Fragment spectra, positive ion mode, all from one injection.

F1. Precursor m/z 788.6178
# strong [50-100%]
788.613 [C44H87NO8P+ precursor]
# medium [15-50%]
184.073 [C5H15NO4P+]
# weak [0-15%]
786.092 605.550 524.371 [C26H55NO7P+] 504.344 185.168 185.068 184.960 184.864 184.851 125.000 [C2H6O4P+] 86.098
Interpretation: Level 3: PC 36:1 | C44H86NO8P | [M+H]+. Elutes at 7.4 min.

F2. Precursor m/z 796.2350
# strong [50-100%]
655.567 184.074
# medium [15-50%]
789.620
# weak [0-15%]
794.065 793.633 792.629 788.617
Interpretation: No confident match or formula. Elutes at 7.4 min.

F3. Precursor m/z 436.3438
# strong [50-100%]
436.342 [C26H46NO4+ precursor] 391.284 [C24H39O4+ (loss of C2H7N)] 149.024 [C8H5O3+]
# medium [15-50%]
279.159 [C16H23O4+ (loss of C10H23N)] 167.033 [C8H7O4+]
# weak [0-15%]
419.311 71.086 [C5H11+]
Interpretation: C26H46NO4+; most likely C26H42O4 as [M+NH4]+. No structure assigned. Estimated probability 0.94. Elutes at 7.4 min.

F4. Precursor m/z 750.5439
# strong [50-100%]
750.543 [C43H77NO7P+ precursor]
# medium [15-50%]
387.289 [C25H39O3+] 364.261 [C18H39NO4P+]
# weak [0-15%]
732.532 609.526 [C41H69O3+ (loss of C2H8NO4P)] 582.508 547.474 [C35H63O4+] 510.301 [C27H45NO6P+] 438.299 337.275 [C21H37O3+] 311.257 [C19H35O3+] 285.241 279.268 266.284 184.072
Interpretation: C43H77NO7P+; most likely C43H76NO7P as [M+H]+. No structure assigned. Class: Glycerophospholipids. Estimated probability 0.96. Elutes at 7.0 min.

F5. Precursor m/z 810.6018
# strong [50-100%]
810.595 [C46H85NO8P+ precursor]
# medium [15-50%]
184.073 [C5H15NO4P+]
# weak [0-15%]
808.005 627.531 526.328 524.370 [C26H55NO7P+] 506.359 185.167 185.064 184.959 184.858 125.000 [C2H6O4P+] 86.097
Interpretation: Fragments are those of a phosphatidylcholine. Mass fits PC 38:4, C46H84NO8P, as [M+H]+. Elutes at 6.9 min.

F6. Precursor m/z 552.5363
# strong [50-100%]
534.525 [C35H68NO2+ (loss of H2O)] 264.269 [C18H34N+]
# weak [0-15%]
552.535 [C35H70NO3+ precursor] 516.515 [C35H66NO+ (loss of 2 H2O)] 504.516 282.279 [C18H36NO+] 252.268 [C17H34N+]
Interpretation: Level 3: Cer 18:1;O2/17:0 | C35H69NO3 | [M+H]+. Double-bond positions are not determined. Elutes at 7.3 min.

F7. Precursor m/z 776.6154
# strong [50-100%]
776.617 [C43H87NO8P+ precursor]
# medium [15-50%]
575.503 184.073 [C5H15NO4P+]
# weak [0-15%]
610.541 [C37H72NO5+ (loss of C6H15O3P)] 610.184 593.516 [C37H69O5+ (loss of C6H18NO3P)] 392.293 385.273 355.068 339.289 [C21H39O3+] 337.274 [C21H37O3+] 313.273 [C19H37O3+] 311.258 [C19H35O3+] 186.077 185.076
Interpretation: Level 3: PC 35:0 | C43H86NO8P | [M+H]+. Elutes at 7.6 min.

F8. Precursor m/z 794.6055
# strong [50-100%]
794.604 [C46H85NO7P+ precursor]
# medium [15-50%]
653.551 184.073 [C5H15NO4P+]
# weak [0-15%]
786.602 760.585 745.567 604.539 [C35H75NO4P+ (loss of C11H10O3)] 603.536 367.322 [C23H43O3+]
Interpretation: [M+H]+ of PC O-38:5, C46H84NO7P (rule-based lipid annotation). Elutes at 7.1 min.

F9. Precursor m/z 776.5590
# strong [50-100%]
776.560 [C45H79NO7P+ precursor]
# medium [15-50%]
392.294 385.275 [C25H37O3+]
# weak [0-15%]
762.601 761.589 758.549 635.540 [C43H71O3+ (loss of C2H8NO4P)] 508.282 [C27H43NO6P+] 307.300 294.316 184.073 [C5H15NO4P+]
Interpretation: The ion is C45H79NO7P+. Estimated probability 1.00. Elutes at 7.2 min.

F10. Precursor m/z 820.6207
# strong [50-100%]
820.622 [C48H87NO7P+ precursor]
# medium [15-50%]
184.073 [C5H15NO4P+]
# weak [0-15%]
818.607 817.993 813.622 812.616 811.605 810.600 787.604 786.601 679.565
Interpretation: Level 3: PC O-40:6 | C48H86NO7P | [M+H]+. Elutes at 7.1 min.

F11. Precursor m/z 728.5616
# strong [50-100%]
728.561 [C41H79NO7P+ precursor]
# medium [15-50%]
392.294 337.274 [C21H37O3+]
# weak [0-15%]
716.595 710.551 587.539 [C39H71O3+ (loss of C2H8NO4P)] 535.335 460.284 [C23H43NO6P+] 339.290 307.299 [C21H39O+] 294.316 184.072
Interpretation: The ion is C41H79NO7P+. Estimated probability 0.99. Elutes at 7.4 min.

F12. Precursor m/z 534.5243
# strong [50-100%]
534.525 [C35H68NO2+ precursor] 264.269 [C18H34N+]
# weak [0-15%]
516.513 [C35H66NO+ (loss of H2O)] 504.513 282.280 [C18H36NO+] 252.269 [C17H34N+]
Interpretation: The ion is C35H68NO2+. Estimated probability 1.00. Elutes at 7.2 min.

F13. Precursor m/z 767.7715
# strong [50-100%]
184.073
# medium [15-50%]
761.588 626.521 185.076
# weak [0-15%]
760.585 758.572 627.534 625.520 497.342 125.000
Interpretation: Not annotated. Elutes at 6.8 min.

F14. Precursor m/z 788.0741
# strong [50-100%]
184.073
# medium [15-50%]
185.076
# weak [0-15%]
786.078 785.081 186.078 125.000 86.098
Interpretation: Unknown. Elutes at 7.0 min.

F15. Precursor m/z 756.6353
# strong [50-100%]
738.627 [C44H84NO7+ (loss of H2O)] 728.559 615.564
# medium [15-50%]
576.572 [C38H74NO2+ (loss of C6H12O6)] 392.293 [C27H38NO+] 337.274 [C21H37O3+] 264.269 [C18H34N+]
# weak [0-15%]
716.592 614.562 613.557 [C41H73O3+ (loss of C3H13NO5)] 594.581 [C38H76NO3+ (loss of C6H10O5)] 587.539 558.561 [C38H72NO+ (loss of C6H14O7)] 282.282 236.237 [C16H30N+] 184.073
Interpretation: [M+H]+ of HexCer 38:1;O2, C44H85NO8. Estimated probability 0.94. Elutes at 7.4 min.

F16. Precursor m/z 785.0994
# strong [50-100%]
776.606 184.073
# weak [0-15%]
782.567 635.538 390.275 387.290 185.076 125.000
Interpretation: No annotation. Elutes at 7.1 min.

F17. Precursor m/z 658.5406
# strong [50-100%]
658.539 [C41H72NO5+ precursor] 605.313 337.273 [C21H37O3+] 279.115
# medium [15-50%]
641.512 [C41H69O5+ (loss of NH3)] 623.502 [C41H67O4+ (loss of H2O + NH3)] 361.274 [C23H37O3+] 223.051
# weak [0-15%]
343.085 339.288 [C21H39O3+] 335.176 297.124 287.236 [C20H31O+] 271.204 [C19H27O+] 269.226 [C20H29+] 241.061 215.142 [C15H19O+] 203.179 [C15H23+]
Interpretation: Level 3: DG 18:2_20:4 | C41H68O5 | [M+NH4]+. Elutes at 7.3 min.

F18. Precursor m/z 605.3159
# strong [50-100%]
605.316 [C33H51O6P2+ precursor]
# weak [0-15%]
603.378 549.253 493.189 437.128 417.160 361.096 343.087 335.177 [C19H28O3P+] 297.125 279.115 [C15H20O3P+] 271.206 [C19H27O+] 243.174 [C17H23O+] 241.062 223.052 [C11H12O3P+] 215.142 [C15H19O+] 213.163 [C16H21+] 159.080 [C11H11O+]
Interpretation: Bis (2,4-di-tert-butylphenyl) pentaerythritol diphosphite, C33H50O6P2, [M+H]+, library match (level 2). SMILES CC(C)(C)c1ccc(OP2OCC3(CO2)COP(Oc2ccc(C(C)(C)C)cc2C(C)(C)C)OC3)c(C(C)(C)C)c1. Elutes at 7.5 min.

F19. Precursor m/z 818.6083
# strong [50-100%]
818.608 [C48H85NO7P+ precursor]
# medium [15-50%]
812.616 184.073 [C5H15NO4P+]
# weak [0-15%]
760.585 629.546 550.330 524.374 124.999
Interpretation: [M+H]+ of PC O-40:7, C48H84NO7P (rule-based lipid annotation). Sum composition; the individual chains are not resolved. Elutes at 7.1 min.

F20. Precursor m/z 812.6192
# strong [50-100%]
812.612 [C46H87NO8P+ precursor]
# medium [15-50%]
184.073 [C5H15NO4P+]
# weak [0-15%]
810.013 734.567 629.548 528.342 524.371 [C26H55NO7P+] 185.168 185.070 184.960 184.864 184.851 125.000 [C2H6O4P+] 86.098
Interpretation: [M+H]+ of PC 38:3, C46H86NO8P (rule-based lipid annotation). Only the total of carbons and double bonds is known. Elutes at 7.1 min.

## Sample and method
Species: Mus musculus
Study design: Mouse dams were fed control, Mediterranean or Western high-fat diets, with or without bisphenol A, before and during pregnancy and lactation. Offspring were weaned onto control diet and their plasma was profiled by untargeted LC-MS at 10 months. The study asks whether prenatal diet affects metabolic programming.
Time: 10 months
Material: plasma
Treatment: maternal Western diet plus BPA
Dataset: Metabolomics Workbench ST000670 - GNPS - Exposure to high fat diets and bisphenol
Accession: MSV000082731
